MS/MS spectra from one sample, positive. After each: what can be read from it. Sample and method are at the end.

{"id": 1, "parentMz": 533.3087, "charge": "1+", "mz": [533.3088, 517.2854, 516.2807, 515.2982, 498.2915, 497.2877, 475.2638, 474.2603, 472.2901, 471.3087, 456.2492, 438.2380, 421.2278, 420.2246, 404.2011, 403.2182, 403.1975, 402.2141, 385.1875, 378.2109, 377.2075, 368.1609, 367.1770, 357.1924, 343.1657, 342.1817, 218.1178, 175.1191, 157.1086, 140.0819, 115.0867, 112.0870], "intensity": [100, 5, 22, 16, 2, 12, 1, 8, 1, 1, 1, 2, 3, 24, 1, 4, 7, 36, 3, 3, 22, 2, 1, 1, 6, 2, 8, 2, 27, 3, 1, 9], "ion": ["C26H41N6O6+ precursor", "", "C26H38N5O6+ (NH3 lost)", "C26H39N6O5+ (H2O lost)", "", "C26H37N6O4+ (2 H2O lost)", "", "C25H36N3O6+ (CH5N3 lost)", "", "C25H39N6O3+ (CH2O3 lost)", "", "C25H32N3O4+ (CH9N3O2 lost)", "", "C20H30N5O5+", "", "", "C20H27N4O5+", "C20H28N5O4+", "C20H25N4O4+", "", "C20H29N2O5+", "", "", "", "C19H23N2O4+", "C19H24N3O3+", "C13H16NO2+", "C6H15N4O2+", "C6H13N4O+", "C6H10N3O+", "", "C5H10N3+"]}
C26H41N6O6+; most likely C26H40N6O6 as [M+H]+. No structure assigned. Elutes at 164 s.

{"id": 2, "parentMz": 533.3087, "charge": "1+", "mz": [533.3090, 517.2856, 516.2808, 515.2983, 498.2925, 497.2878, 475.2639, 474.2605, 472.2907, 471.3087, 456.2494, 438.2383, 421.2280, 420.2247, 403.2185, 403.1979, 402.2141, 385.1878, 378.2106, 377.2077, 368.1608, 367.1776, 357.1925, 343.1657, 342.1820, 331.2018, 218.1179, 175.1192, 157.1087, 140.0819, 115.0867, 112.0870], "intensity": [100, 4, 23, 16, 2, 11, 1, 8, 1, 2, 1, 2, 3, 25, 3, 7, 37, 3, 2, 23, 2, 1, 1, 6, 2, 1, 9, 2, 27, 3, 1, 9], "ion": ["C26H41N6O6+ precursor", "", "C26H38N5O6+ (NH3 lost)", "C26H39N6O5+ (H2O lost)", "", "C26H37N6O4+ (2 H2O lost)", "", "C25H36N3O6+ (CH5N3 lost)", "", "C25H39N6O3+ (CH2O3 lost)", "", "C25H32N3O4+ (CH9N3O2 lost)", "", "C20H30N5O5+", "", "C20H27N4O5+", "C20H28N5O4+", "C20H25N4O4+", "", "C20H29N2O5+", "", "", "", "C19H23N2O4+", "C19H24N3O3+", "", "C13H16NO2+", "C6H15N4O2+", "C6H13N4O+", "C6H10N3O+", "", "C5H10N3+"]}
C26H41N6O6+; most likely C26H40N6O6 as [M+H]+. No structure assigned. Elutes at 169 s.

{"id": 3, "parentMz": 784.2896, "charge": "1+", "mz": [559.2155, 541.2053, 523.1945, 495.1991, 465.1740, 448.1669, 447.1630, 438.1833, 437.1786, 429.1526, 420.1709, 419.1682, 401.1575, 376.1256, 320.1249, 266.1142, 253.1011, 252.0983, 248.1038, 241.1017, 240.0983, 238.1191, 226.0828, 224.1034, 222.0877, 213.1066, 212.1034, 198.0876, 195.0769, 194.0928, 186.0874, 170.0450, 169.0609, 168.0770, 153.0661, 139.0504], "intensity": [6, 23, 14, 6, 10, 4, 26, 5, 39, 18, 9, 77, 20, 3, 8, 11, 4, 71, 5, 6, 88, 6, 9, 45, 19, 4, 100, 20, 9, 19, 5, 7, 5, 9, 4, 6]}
Not annotated. Elutes at 174 s.

{"id": 4, "parentMz": 337.1759, "charge": "1+", "mz": [291.1708, 262.1444, 244.1337, 235.1528, 234.1493, 217.1421, 217.1228, 216.1388, 199.1120, 198.1281, 188.1438, 181.1016, 178.0866, 177.1026, 173.1328, 173.0965, 171.1172, 168.1022, 166.0867, 157.0653, 156.1023, 145.1015, 144.0811, 133.0650, 131.0859, 131.0494, 129.0701, 128.0708, 122.0967, 120.0810, 117.0700, 114.0552, 110.0967, 107.0493, 105.0701, 102.0552], "intensity": [7, 28, 5, 8, 100, 8, 6, 93, 33, 5, 20, 8, 5, 6, 5, 7, 33, 6, 6, 9, 5, 5, 14, 16, 10, 9, 11, 21, 18, 7, 4, 7, 15, 23, 9, 6], "ion": ["C16H23N2O3+ (CH2O2 lost)", "C15H20NO3+ (C2H5NO2 lost)", "C15H18NO2+ (C2H7NO3 lost)", "", "C14H20NO2+", "", "C14H17O2+", "C14H18NO+", "C14H15O+", "C14H16N+", "C13H18N+", "C14H13+", "C10H12NO2+", "C10H13N2O+", "C13H17+", "C12H13O+", "C13H15+", "C9H14NO2+", "C9H12NO2+", "C11H9O+", "C8H14NO2+", "C11H13+", "C10H10N+", "C9H9O+", "C10H11+", "C9H7O+", "C10H9+", "C6H10NO2+", "C8H12N+", "C8H10N+", "C9H9+", "C5H8NO2+", "C7H12N+", "C7H7O+", "C8H9+", "C4H8NO2+"]}
C17H25N2O5+; most likely C17H24N2O5 as [M+H]+. No structure assigned. Elutes at 174 s.

{"id": 5, "parentMz": 533.3087, "charge": "1+", "mz": [533.3090, 517.2859, 516.2810, 515.2984, 498.2917, 497.2879, 475.2637, 474.2605, 471.3082, 456.2492, 438.2386, 421.2280, 420.2248, 412.2597, 403.2183, 403.1978, 402.2142, 385.1877, 378.2110, 377.2077, 368.1610, 357.1923, 343.1658, 342.1822, 331.2019, 218.1179, 175.1192, 157.1087, 140.0820, 115.0868, 112.0871], "intensity": [100, 4, 22, 16, 2, 12, 2, 8, 1, 1, 1, 3, 24, 1, 4, 6, 34, 3, 2, 21, 2, 1, 5, 1, 1, 8, 2, 24, 3, 1, 7], "ion": ["C26H41N6O6+ precursor", "", "C26H38N5O6+ (NH3 lost)", "C26H39N6O5+ (H2O lost)", "", "C26H37N6O4+ (2 H2O lost)", "", "C25H36N3O6+ (CH5N3 lost)", "", "C25H34N3O5+ (CH7N3O lost)", "", "", "C20H30N5O5+", "", "", "C20H27N4O5+", "C20H28N5O4+", "C20H25N4O4+", "", "C20H29N2O5+", "", "", "C19H23N2O4+", "C19H24N3O3+", "", "C13H16NO2+", "C6H15N4O2+", "C6H13N4O+", "C6H10N3O+", "", "C5H10N3+"]}
C26H41N6O6+; most likely C26H40N6O6 as [M+H]+. No structure assigned. Elutes at 175 s.

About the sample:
Organism: Streptomyces sp.
Acquired on: Q Exactive
Preparation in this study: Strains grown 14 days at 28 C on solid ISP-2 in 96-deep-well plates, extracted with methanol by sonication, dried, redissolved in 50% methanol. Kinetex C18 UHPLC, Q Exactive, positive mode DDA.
This injection: extract: methanol; medium: ISP-2 agar; time: 14 days; method: C18 reversed phase, positive mode DDA, Q Exactive; material: culture extract
Project: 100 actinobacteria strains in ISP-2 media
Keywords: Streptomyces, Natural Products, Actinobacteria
